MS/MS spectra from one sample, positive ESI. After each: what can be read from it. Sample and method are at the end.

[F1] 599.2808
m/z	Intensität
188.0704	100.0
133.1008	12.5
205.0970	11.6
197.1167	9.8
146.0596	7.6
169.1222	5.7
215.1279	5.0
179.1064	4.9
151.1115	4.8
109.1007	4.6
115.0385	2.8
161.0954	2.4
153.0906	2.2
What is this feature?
No confident match or formula. RT 5.6 min.

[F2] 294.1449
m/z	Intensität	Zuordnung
86.0960	100.0	C5H12N+
136.0753	18.7	C8H10NO+
121.0838	11.5
165.0550	9.1	C9H9O3+
120.0801	7.2	C8H10N+
84.0443	7.1	C4H6NO+
83.0601	6.3	C4H7N2+
196.9065	4.7
202.8538	4.6
What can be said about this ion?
Composition C14H20N3O4+; not identified further. (p = 0.99). RT 5.4 min.

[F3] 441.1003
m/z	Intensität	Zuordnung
192.0390	100.0	C8H9NaO4+•
397.1110	65.7
355.1005	33.8	C16H19O9+ (loss of CH3NaO3)
193.0468	30.8	C8H10NaO4+
441.0993	22.9	C17H22NaO12+ precursor
227.0517	11.6	C8H12NaO6+
271.0420	9.6	C9H12NaO8+
366.0913	6.6
188.0717	6.2
169.1922	5.3
117.0576	5.3
177.0148	5.0	C7H6NaO4+
217.0573	4.5
161.9345	4.4
Identity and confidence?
C17H22NaO12+; most likely C17H22O12 as [M+Na]+. No structure assigned. (p = 0.98). RT 5.7 min.
Ranked candidates for C17H22O12 [M+Na]+: COc1cc(O)cc(OC)c1OC1OC(COC(=O)CC(=O)O)C(O)C(O)C1O (in silico): 0.13; COc1cc(OC2OC(COC(=O)CC(=O)O)C(O)C(O)C2O)cc(OC)c1O (in silico): 0.11; not listed: 0.76

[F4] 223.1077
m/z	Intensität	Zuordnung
120.0803	100.0	C8H10N+
103.0540	3.4
210.9092	3.0
107.8958	2.8
148.8951	2.7
Which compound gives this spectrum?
C11H15N2O3+; most likely C11H14N2O3 as [M+H]+. No structure assigned. Class: Carboxylic acids and derivatives. (p = 0.94). RT 4.0 min.
Ranked candidates for C11H14N2O3 [M+H]+: Glycyl-phenylalanine, NCC(=O)NC(Cc1ccccc1)C(=O)O: 0.41; not listed: 0.59

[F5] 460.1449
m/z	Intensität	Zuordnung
137.0591	100.0	C8H9O2+
165.0541	62.5	C9H9O3+
109.0643	35.7	C7H9O+
119.0483	15.3	C8H7O+
93.0693	15.0	C7H9+
147.0436	9.0	C9H7O2+
201.1235	8.8
81.0697	8.3	C6H9+
85.0282	4.5	C4H5O2+
88.0982	4.0
Identity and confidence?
Formula C19H22O12 ([M+NH4]+), rings plus double bonds: 9. No structure assigned. RT 5.8 min.

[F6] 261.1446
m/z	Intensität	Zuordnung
86.0960	100.0	C5H12N+
84.0440	87.5	C4H6NO+
132.1014	41.5	C6H14NO2+
102.0545	16.5	C4H8NO2+
197.1278	15.0	C10H17N2O2+ (loss of CH2O2 + H2O)
118.0399	4.6
232.9170	4.5
Best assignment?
C11H21N2O5+; most likely C11H20N2O5 as [M+H]+. No structure assigned. (p = 0.99). RT 4.6 min.
Ranked candidates for C11H20N2O5 [M+H]+: Glu-Leu, CC(C)CC(NC(=O)C(N)CCC(=O)O)C(=O)O: 0.50; glutamylisoleucine, CCC(C)C(NC(=O)C(N)CCC(=O)O)C(=O)O: 0.04; not listed: 0.46

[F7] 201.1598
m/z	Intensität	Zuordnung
123.1164	100.0	C9H15+ (loss of CH6N2O2)
112.0753	85.2	C6H10NO+ (loss of C4H11NO)
201.1597	22.8	C10H21N2O2+ precursor
138.1274	21.9	C9H16N+ (loss of CH5NO2)
81.0695	19.2	C6H9+
84.0804	18.4	C5H10N+
94.0649	9.2	C6H8N+
95.0855	5.2	C7H11+
117.9874	3.6
What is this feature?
Composition C10H21N2O2+; not identified further. (p = 0.99). RT 3.7 min.

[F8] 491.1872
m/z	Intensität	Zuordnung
132.0440	100.0	C8H6NO+
85.0280	29.6	C4H5O2+
145.0492	21.1	C6H9O4+
127.0383	12.6	C6H7O3+
97.0282	8.1	C5H5O2+
123.0434	5.6	C7H7O2+
314.9024	3.3
231.1900	3.3
What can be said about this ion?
Composition C20H31N2O12+; not identified further. (p = 0.98). RT 4.6 min.

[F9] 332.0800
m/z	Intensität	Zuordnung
165.0782	100.0	C9H11NO2+•
222.0581	48.0	C11H12NO2S+
286.0742	40.9	C12H16NO5S+ (loss of CH2O2)
209.0264	36.5	C10H9O3S+
162.0369	28.5	C9H8NS+
205.0315	28.3	C11H9O2S+
226.0293	27.3	C10H10O4S+•
269.0478	24.7
251.0370	22.2	C12H11O4S+ (loss of CH7NO3)
223.0422	21.9	C11H11O3S+
196.0425	18.4	C9H10NO2S+
190.0319	17.9	C10H8NOS+
164.0163	17.6	C8H6NOS+
181.0316	14.6	C9H9O2S+
191.0158	13.3	C10H7O2S+
149.0053	12.2	C8H5OS+
209.0683	10.3	C10H11NO4+•
164.0701	9.3	C9H10NO2+
163.0626	9.2
163.0210	8.9	C9H7OS+
210.0218	7.8	C9H8NO3S+
195.0473	7.4	C10H11O2S+
179.0159	7.0	C9H7O2S+
175.0209	6.2	C10H7OS+
132.0439	5.4	C8H6NO+
150.0549	5.4	C8H8NO2+
177.0364	5.3	C10H9OS+
182.0390	5.1
Identity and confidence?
C13H18NO7S+; most likely C13H17NO7S as [M+H]+. No structure assigned. (p = 0.93). RT 4.6 min.
Ranked candidates for C13H17NO7S [M+H]+: COc1cc(CC(N)C(=O)O)cc(SCC(O)C(=O)O)c1O (in silico): 0.12; COc1c(O)cc(CC(N)C(=O)O)cc1SCC(O)C(=O)O (in silico): 0.06; not listed: 0.82

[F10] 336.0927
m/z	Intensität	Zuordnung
194.0449	100.0	C9H8NO4+
212.0554	87.4	C9H10NO5+
208.0605	82.0	C10H10NO4+
143.0339	41.0	C6H7O4+
84.0443	39.9	C4H6NO+
226.0712	38.6
166.0500	38.2	C8H8NO3+
102.0549	31.3	C4H8NO2+
130.0499	30.8	C5H8NO3+
174.0397	29.8	C6H8NO5+
176.0343	29.5	C9H6NO3+
138.0185	23.7	C6H4NO3+
170.0448	18.4	C7H8NO4+
188.0554	13.5	C7H10NO5+
222.0398	12.7	C10H8NO5+
85.0283	10.7	C4H5O2+
180.0292	10.1	C8H6NO4+
240.0504	10.0
184.0605	9.9	C8H10NO4+
156.0292	9.5	C6H6NO4+
153.0182	9.3	C7H5O4+
152.0342	9.0	C7H6NO3+
198.0762	8.8	C9H12NO4+
119.0338	6.0	C4H7O4+
129.0182	4.6	C5H5O4+
236.0551	4.1	C11H10NO5+
101.0233	3.7
128.0343	3.5
What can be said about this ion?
C12H18NO10+; most likely C12H17NO10 as [M+H]+. No structure assigned. (p = 0.99). RT 3.4 min.
Ranked candidates for C12H17NO10 [M+H]+: COC(=O)CC(O)(CC(=O)O)C(=O)NC(CCC(=O)O)C(=O)O (in silico): 0.08; COC(=O)C(O)(CC(=O)O)CC(=O)NC(CCC(=O)O)C(=O)O (in silico): 0.07; not listed: 0.85

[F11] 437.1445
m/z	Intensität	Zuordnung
139.0387	100.0	C7H7O3+
149.0595	59.1	C9H9O2+
203.0527	12.2
102.0838	6.1
Annotation?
Composition C21H25O10+; not identified further. Class: Flavonoids. (p = 0.99). RT 5.8 min.
Ranked candidates for C21H24O10 [M+H]+: epiafzelechin 3-o-beta-d-allopyranoside, OCC1OC(OC2Cc3c(O)cc(O)cc3OC2c2ccc(O)cc2)C(O)C(O)C1O: 0.07; OCC1OC(Oc2cc(O)c3c(c2)OC(c2ccc(O)cc2)C(O)C3)C(O)C(O)C1O: 0.04; not listed: 0.89

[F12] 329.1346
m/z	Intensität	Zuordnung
132.0440	100.0	C8H6NO+
123.0436	28.1	C7H7O2+
85.0280	17.0	C4H5O2+
97.0280	5.1	C5H5O2+
127.0386	5.0	C6H7O3+
95.0487	4.5	C6H7O+
145.0490	3.3
109.0279	3.0
What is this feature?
C14H21N2O7+; most likely C14H17NO7 as [M+NH4]+. No structure assigned. (p = 1.00). RT 5.8 min.
Ranked candidates for C14H17NO7 [M+NH4]+: Dhurrin, N#CC(OC1OC(CO)C(O)C(O)C1O)c1ccc(O)cc1: 0.57; not listed: 0.43

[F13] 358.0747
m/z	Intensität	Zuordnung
229.0315	100.0	C7H10NaO7+
170.0421	17.6	C5H9NNaO4+
152.0313	15.8	C5H7NNaO3+
183.0259	8.3	C6H8NaO5+
124.0362	5.0	C4H7NNaO2+
97.9812	4.3
129.9180	4.1
203.9251	3.9
Which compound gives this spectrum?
C12H17NNaO10+; most likely C12H17NO10 as [M+Na]+. No structure assigned. Class: Carboxylic acids and derivatives. (p = 0.98). RT 3.4 min.
Ranked candidates for C12H17NO10 [M+Na]+: COC(=O)CC(O)(CC(=O)O)C(=O)NC(CCC(=O)O)C(=O)O (in silico): 0.13; COC(=O)C(O)(CC(=O)O)CC(=O)NC(CCC(=O)O)C(=O)O (in silico): 0.09; not listed: 0.78

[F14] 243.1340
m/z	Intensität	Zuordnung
86.0960	100.0	C5H12N+
84.0440	85.2	C4H6NO+
132.1014	15.6	C6H14NO2+
129.9087	4.6
Which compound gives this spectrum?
Composition C11H19N2O4+; not identified further. (p = 1.00). RT 4.7 min.

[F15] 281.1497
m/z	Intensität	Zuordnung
136.0753	100.0	C8H10NO+
119.0489	18.1	C8H7O+
91.0539	6.2	C7H7+
107.9090	5.0
Identity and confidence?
[M+H]+ of C14H20N2O4: Tyrosyl-Valine, CC(C)C(NC(=O)C(N)Cc1ccc(O)cc1)C(=O)O, or an isomer much like it. (p = 0.99). RT 3.9 min.
Ranked candidates for C14H20N2O4 [M+H]+: Tyrosyl-Valine, CC(C)C(NC(=O)C(N)Cc1ccc(O)cc1)C(=O)O: 0.99; not listed: 0.01

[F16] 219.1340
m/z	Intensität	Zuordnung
90.0545	100.0	C3H8NO2+
124.0752	59.7	C7H10NO+ (loss of C2H9NO3)
98.0231	27.2	C4H4NO2+
142.0857	21.8	C7H12NO2+ (loss of C2H7NO2)
116.0338	21.7	C4H6NO3+
85.0644	17.6	C5H9O+
95.0486	16.0	C6H7O+
86.0960	12.7	C5H12N+
174.0547	10.1
202.1071	8.5	C9H16NO4+ (loss of NH3)
87.0995	8.3
184.0962	7.6	C9H14NO3+ (loss of H2O + NH3)
156.0437	6.1
103.0748	6.0	C5H11O2+
146.0599	5.6
113.0595	5.1	C6H9O2+
160.0961	4.2	C7H14NO3+ (loss of C2H5NO)
156.1015	4.2	C8H14NO2+ (loss of CH5NO2)
96.0797	4.1	C6H10N+
83.0489	3.9
What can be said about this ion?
Composition C9H19N2O4+; not identified further. (p = 1.00). RT 3.9 min.

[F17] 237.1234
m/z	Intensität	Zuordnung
120.0802	100.0	C8H10N+
146.0595	17.9	C9H8NO+ (loss of C3H9NO2)
166.0855	5.3	C9H12NO2+ (loss of C3H5NO)
224.2516	4.3
What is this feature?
C12H17N2O3+; most likely C12H16N2O3 as [M+H]+. No structure assigned. (p = 0.98). RT 5.6 min.
Ranked candidates for C12H16N2O3 [M+H]+: 2-(ethylcarbamoylamino)-3-phenylpropanoic acid, CCNC(=O)NC(Cc1ccccc1)C(=O)O: 0.14; Ala-phe, CC(N)C(=O)NC(Cc1ccccc1)C(=O)O: 0.11; beta-Ala-Phe, NCCC(=O)NC(Cc1ccccc1)C(=O)O: 0.05; not listed: 0.70

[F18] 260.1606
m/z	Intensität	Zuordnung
86.0960	100.0	C5H12N+
84.0440	90.9	C4H6NO+
83.0599	74.5	C4H7N2+
132.1014	46.0	C6H14NO2+
196.1443	28.7	C10H18N3O+ (loss of CH2O2 + H2O)
242.1501	25.1
197.1282	18.9	C10H17N2O2+ (loss of CH5NO2)
101.0705	12.5
129.0660	8.9	C5H9N2O2+
141.0659	4.8	C6H9N2O2+
152.1057	3.8	C9H14NO+
228.9181	3.6
163.0197	3.6
122.1622	3.2
Annotation?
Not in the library, but it fragments like gamma-Glutamylleucine (CC(C)CC(NC(=O)CCC(N)C(=O)O)C(=O)O) offset by -0.9840 = +HN -O. Likely C11H21N3O4, observed as [M+H]+. The link is tentative. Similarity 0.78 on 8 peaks. RT 4.0 min.

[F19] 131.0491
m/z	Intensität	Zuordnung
103.0537	100.0	C8H7+ (loss of CO)
95.0486	47.2
125.9605	20.9
107.9499	13.7
105.0442	9.2
90.9471	8.8
89.9392	6.9
102.0463	5.3
108.9575	2.9
116.9124	2.2
Best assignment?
Composition C9H7O+; not identified further. (p = 1.00). RT 3.6 min.

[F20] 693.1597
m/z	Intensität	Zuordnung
358.0741	100.0	C12H17NNaO10+
229.0317	61.5	C7H10NaO7+
170.0422	34.0	C5H9NNaO4+
152.0315	13.4	C5H7NNaO3+
211.0214	4.2	C7H8NaO6+
298.0521	3.4
183.0263	2.4
What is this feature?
C24H34N2NaO20+; most likely C12H17NO10 as [2M+Na]+. No structure assigned. Class: Carboxylic acids and derivatives. This ion alone may not settle the call. (p = 0.92). RT 3.4 min.

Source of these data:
Sample origin: Sorghum bicolor
Mass spectrometer: Orbitrap Fusion
Run details: method: HSS T3 reversed-phase LC, positive ESI, Orbitrap Fusion; material: root; strain: accession PI56
Study: Sorghum Root Metabolomics
